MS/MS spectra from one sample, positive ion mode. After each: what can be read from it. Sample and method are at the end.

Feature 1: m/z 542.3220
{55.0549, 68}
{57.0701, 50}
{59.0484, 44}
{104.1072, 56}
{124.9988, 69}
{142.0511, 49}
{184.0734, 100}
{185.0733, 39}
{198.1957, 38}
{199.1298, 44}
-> LPC 20:5, C28H48NO7P, [M+H]+; lysophosphatidylcholine by its class-specific fragments. RT 78 s.
Peak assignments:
- 124.9988 C2H6O4P+
- 104.1072 C5H14NO+
- 59.0484 C3H7O+
- 57.0701 C4H9+
- 55.0549 C4H7+

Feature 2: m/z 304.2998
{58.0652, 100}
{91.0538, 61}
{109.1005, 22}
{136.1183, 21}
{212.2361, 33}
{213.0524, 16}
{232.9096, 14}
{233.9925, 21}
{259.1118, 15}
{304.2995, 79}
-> Composition C21H38N+; not identified further. Likely class: Benzene and substituted derivatives. RT 86 s.
Peak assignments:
- 304.2995 C21H38N+ precursor
- 212.2361 C14H30N+ loss of C7H8
- 109.1005 C8H13+ loss of C13H25N
- 91.0538 C7H7+
- 58.0652 C3H8N+

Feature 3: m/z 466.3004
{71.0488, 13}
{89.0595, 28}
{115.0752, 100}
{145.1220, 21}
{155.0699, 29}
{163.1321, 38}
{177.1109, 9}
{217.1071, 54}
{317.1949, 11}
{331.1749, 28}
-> Ion C22H44NO9+, likely [M+NH4]+ of C22H40O9; structure open. RT 131 s.
Peak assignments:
- 317.1949 C16H29O6+ loss of C6H15NO3
- 217.1071 C10H17O5+
- 163.1321 C8H19O3+
- 155.0699 C8H11O3+
- 145.1220 C8H17O2+
- 115.0752 C6H11O2+
- 89.0595 C4H9O2+
- 71.0488 C4H7O+
Chance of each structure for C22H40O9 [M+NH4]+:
- CCCCOCCOCCOC(=O)CCCCC(=O)OCCOCCOC(=O)CCC (in silico) 0.13
- not listed 0.87

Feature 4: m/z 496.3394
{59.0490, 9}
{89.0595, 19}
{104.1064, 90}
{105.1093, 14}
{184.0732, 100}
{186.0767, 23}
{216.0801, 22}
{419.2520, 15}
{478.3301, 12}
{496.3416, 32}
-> Lipid: LPC 16:0 (C24H50NO7P, [M+H]+). RT 146 s.
Peak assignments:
- 496.3416 C24H51NO7P+ precursor
- 478.3301 C24H49NO6P+ loss of H2O
- 104.1064 C5H14NO+
- 59.0490 C3H7O+

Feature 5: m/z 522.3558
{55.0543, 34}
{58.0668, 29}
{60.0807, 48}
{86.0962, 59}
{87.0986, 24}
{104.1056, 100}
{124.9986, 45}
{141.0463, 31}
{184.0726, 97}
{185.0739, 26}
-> [M+H]+ of LPC 18:1, C26H52NO7P (rule-based lipid annotation). RT 181 s.
Peak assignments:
- 86.0962 C5H12N+
- 60.0807 C3H10N+
- 55.0543 C4H7+

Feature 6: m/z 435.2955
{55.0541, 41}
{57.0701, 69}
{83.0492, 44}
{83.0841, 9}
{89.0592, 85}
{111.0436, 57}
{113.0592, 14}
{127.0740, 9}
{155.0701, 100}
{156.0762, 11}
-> Ion C22H43O8+, likely [M+H]+ of C22H42O8; structure open. Likely class: Organooxygen compounds. RT 191 s.
Peak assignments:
- 155.0701 C8H11O3+
- 113.0592 C6H9O2+
- 111.0436 C6H7O2+
- 89.0592 C4H9O2+
- 83.0492 C5H7O+
- 57.0701 C4H9+
- 55.0541 C4H7+
Chance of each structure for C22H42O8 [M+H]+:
- Bis[2-(2-butoxyethoxy)ethyl] hexandioate, CCCCOCCOCCOC(=O)CCCCC(=O)OCCOCCOCCCC 0.18
- not listed 0.82

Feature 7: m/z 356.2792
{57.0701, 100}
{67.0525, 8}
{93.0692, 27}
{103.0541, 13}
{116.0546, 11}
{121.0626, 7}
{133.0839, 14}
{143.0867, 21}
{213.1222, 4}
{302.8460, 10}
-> Composition C20H38NO4+; not identified further. RT 197 s.
Peak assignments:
- 103.0541 C8H7+
- 93.0692 C7H9+
- 57.0701 C4H9+
Chance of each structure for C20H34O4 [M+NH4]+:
- 12-(2-methylprop-2-enoyloxy)dodecyl 2-methylprop-2-enoate, C=C(C)C(=O)OCCCCCCCCCCCCOC(=O)C(=C)C 0.14
- CC(C)(C)CC(C)(C)c1ccc(OCCOCCOCCO)cc1 0.09
- not listed 0.77

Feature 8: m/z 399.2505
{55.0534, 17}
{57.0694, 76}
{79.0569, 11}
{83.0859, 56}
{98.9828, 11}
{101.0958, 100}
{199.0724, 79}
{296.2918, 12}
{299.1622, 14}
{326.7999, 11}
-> C18H39O7P, [M+H]+: Tri(butoxyethyl)phosphate or an isomer (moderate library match). C(CCC)OCCOP(=O)(OCCOCCCC)OCCOCCCC. RT 208 s.
Peak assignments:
- 299.1622 C12H28O6P+ loss of C6H12O
- 199.0724 C6H16O5P+
- 101.0958 C6H13O+
- 83.0859 C6H11+
- 57.0694 C4H9+
- 55.0534 C4H7+

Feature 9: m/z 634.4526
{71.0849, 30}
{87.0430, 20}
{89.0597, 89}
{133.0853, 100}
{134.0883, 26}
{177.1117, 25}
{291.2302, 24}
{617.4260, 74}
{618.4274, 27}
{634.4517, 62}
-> Composition C33H64NO10+; not identified further. RT 247 s.
Peak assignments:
- 634.4517 C33H64NO10+ precursor
- 617.4260 C33H61O10+ loss of NH3
- 291.2302 C19H31O2+
- 177.1117 C8H17O4+
- 133.0853 C6H13O3+
- 89.0597 C4H9O2+
- 71.0849 C5H11+

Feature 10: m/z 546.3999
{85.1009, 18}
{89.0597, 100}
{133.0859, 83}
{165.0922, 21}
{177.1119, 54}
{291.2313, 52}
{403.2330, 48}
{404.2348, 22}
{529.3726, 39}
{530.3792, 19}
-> Composition C29H56NO8+; not identified further. Likely class: Benzene and substituted derivatives. RT 261 s.
Peak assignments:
- 529.3726 C29H53O8+ loss of NH3
- 403.2330 C20H35O8+ loss of C9H21N
- 291.2313 C19H31O2+
- 85.1009 C6H13+

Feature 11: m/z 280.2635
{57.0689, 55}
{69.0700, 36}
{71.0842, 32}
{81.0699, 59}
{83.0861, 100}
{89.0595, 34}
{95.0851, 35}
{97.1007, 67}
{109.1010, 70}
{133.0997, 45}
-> Composition C18H34NO+; not identified further. RT 313 s.
Peak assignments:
- 109.1010 C8H13+ loss of C10H21NO
- 97.1007 C7H13+ loss of C11H21NO
- 95.0851 C7H11+ loss of C11H23NO
- 83.0861 C6H11+ loss of C12H23NO
- 81.0699 C6H9+ loss of C12H25NO
- 69.0700 C5H9+
- 57.0689 C4H9+

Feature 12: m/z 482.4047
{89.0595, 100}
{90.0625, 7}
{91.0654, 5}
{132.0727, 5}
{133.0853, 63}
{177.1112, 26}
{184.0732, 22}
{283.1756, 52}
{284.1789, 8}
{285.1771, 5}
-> Ion C25H56NO7+, likely [M+NH4]+ of C25H52O7; structure open. RT 323 s.
Peak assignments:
- 283.1756 C12H27O7+ loss of C13H29N
Chance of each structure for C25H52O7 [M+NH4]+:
- CCCCCCCCCCCCCOCCOCCOCCOCCOCCOCCO 0.50
- not listed 0.50

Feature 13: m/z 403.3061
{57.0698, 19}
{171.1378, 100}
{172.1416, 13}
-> Composition C22H43O6+; not identified further. RT 408 s.
Peak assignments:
- 171.1378 C10H19O2+
- 57.0698 C4H9+
Chance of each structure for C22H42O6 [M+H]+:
- Triethylene glycol bis(2-ethylhexanoate), CCCCC(CC)C(=O)OCCOCCOCCOC(=O)C(CC)CCCC 0.45
- CCCCC(CC)C(=O)OC(C)OCCOC(C)OC(=O)C(CC)CCCC 0.03
- Span 40, CCCCCCCCCCCCCCCC(=O)OCC(O)C1OCC(O)C1O 0.03
- CCCC(CCC)C(=O)OCCOCCOCCOC(=O)C(CCC)CCC (in silico) 0.03
- not listed 0.46

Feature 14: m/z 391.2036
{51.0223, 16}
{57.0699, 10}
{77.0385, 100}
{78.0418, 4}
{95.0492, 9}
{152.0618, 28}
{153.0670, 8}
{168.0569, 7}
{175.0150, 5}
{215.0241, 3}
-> Best ion formula, uncertain: C22H32O4P+. RT 412 s.
Peak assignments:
- 175.0150 C6H8O4P+
- 152.0618 C12H8+•
- 95.0492 C6H7O+
- 77.0385 C6H5+
- 57.0699 C4H9+
- 51.0223 C4H3+
Chance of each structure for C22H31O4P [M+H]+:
- Isodecyl diphenyl phosphate, CC(C)CCCCCCCOP(=O)(Oc1ccccc1)Oc1ccccc1 0.25
- decyl diphenyl phosphate, CCCCCCCCCCOP(=O)(Oc1ccccc1)Oc1ccccc1 0.03
- not listed 0.72

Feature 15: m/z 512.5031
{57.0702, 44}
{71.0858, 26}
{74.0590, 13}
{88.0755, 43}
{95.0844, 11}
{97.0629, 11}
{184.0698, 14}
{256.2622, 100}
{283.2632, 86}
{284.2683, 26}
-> Composition C32H66NO3+; not identified further. RT 440 s.
Peak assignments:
- 283.2632 C18H35O2+
- 256.2622 C16H34NO+
- 71.0858 C5H11+
- 57.0702 C4H9+

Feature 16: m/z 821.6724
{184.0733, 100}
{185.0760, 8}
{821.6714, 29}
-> Composition C45H94N2O8P+; not identified further. Likely class: Glycerophospholipids. RT 491 s.

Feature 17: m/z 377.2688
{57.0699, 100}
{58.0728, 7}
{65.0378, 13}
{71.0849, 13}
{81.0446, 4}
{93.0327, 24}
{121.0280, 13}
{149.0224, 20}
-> Composition C23H37O4+; not identified further. RT 497 s.
Peak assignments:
- 149.0224 C8H5O3+
- 121.0280 C7H5O2+
- 93.0327 C6H5O+
- 71.0849 C5H11+
- 65.0378 C5H5+
- 57.0699 C4H9+

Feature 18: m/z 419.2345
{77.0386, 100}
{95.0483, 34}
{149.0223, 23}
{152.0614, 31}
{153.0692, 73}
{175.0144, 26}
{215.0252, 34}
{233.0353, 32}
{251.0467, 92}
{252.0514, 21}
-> Ion C24H36O4P+, likely [M+H]+ of C24H35O4P; structure open. RT 507 s.
Peak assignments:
- 251.0467 C12H12O4P+ loss of C12H24
- 233.0353 C12H10O3P+ loss of C12H26O
- 175.0144 C6H8O4P+
- 153.0692 C12H9+
- 152.0614 C12H8+•
- 95.0483 C6H7O+
- 77.0386 C6H5+
Chance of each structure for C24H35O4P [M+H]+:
- dodecyl diphenyl phosphate, CCCCCCCCCCCCOP(=O)(Oc1ccccc1)Oc1ccccc1 0.42
- 10-methylundecyl diphenyl phosphate, CC(C)CCCCCCCCCOP(=O)(Oc1ccccc1)Oc1ccccc1 0.20
- diphenyl 2,6,8-trimethylnonan-4-yl phosphate, CC(C)CC(C)CC(CC(C)C)OP(=O)(Oc1ccccc1)Oc1ccccc1 0.04
- 2-butyloctyl diphenyl phosphate, CCCCCCC(CCCC)COP(=O)(Oc1ccccc1)Oc1ccccc1 0.04
- not listed 0.30

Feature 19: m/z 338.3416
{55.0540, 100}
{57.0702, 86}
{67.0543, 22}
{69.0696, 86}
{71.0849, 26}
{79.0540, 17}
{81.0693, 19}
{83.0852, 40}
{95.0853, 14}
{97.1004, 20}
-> Ion C22H44NO+, likely [M+H]+ of C22H43NO; structure open. RT 526 s.
Peak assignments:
- 97.1004 C7H13+
- 95.0853 C7H11+
- 83.0852 C6H11+
- 81.0693 C6H9+
- 79.0540 C6H7+
- 71.0849 C5H11+
- 69.0696 C5H9+
- 67.0543 C5H7+
- 57.0702 C4H9+
- 55.0540 C4H7+

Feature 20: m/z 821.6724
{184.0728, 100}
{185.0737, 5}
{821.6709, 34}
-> Composition C45H94N2O8P+; not identified further. Likely class: Glycerophospholipids. RT 538 s.

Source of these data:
Organism: Tunicata
Acquired on: 6545 Q-TOF LC/MS
Preparation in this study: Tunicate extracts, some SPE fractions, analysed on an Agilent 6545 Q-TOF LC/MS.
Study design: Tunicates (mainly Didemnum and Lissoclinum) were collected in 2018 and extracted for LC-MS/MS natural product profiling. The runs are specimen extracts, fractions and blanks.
Material: tunicate
Method: Agilent 6545 Q-TOF LC/MS
Project: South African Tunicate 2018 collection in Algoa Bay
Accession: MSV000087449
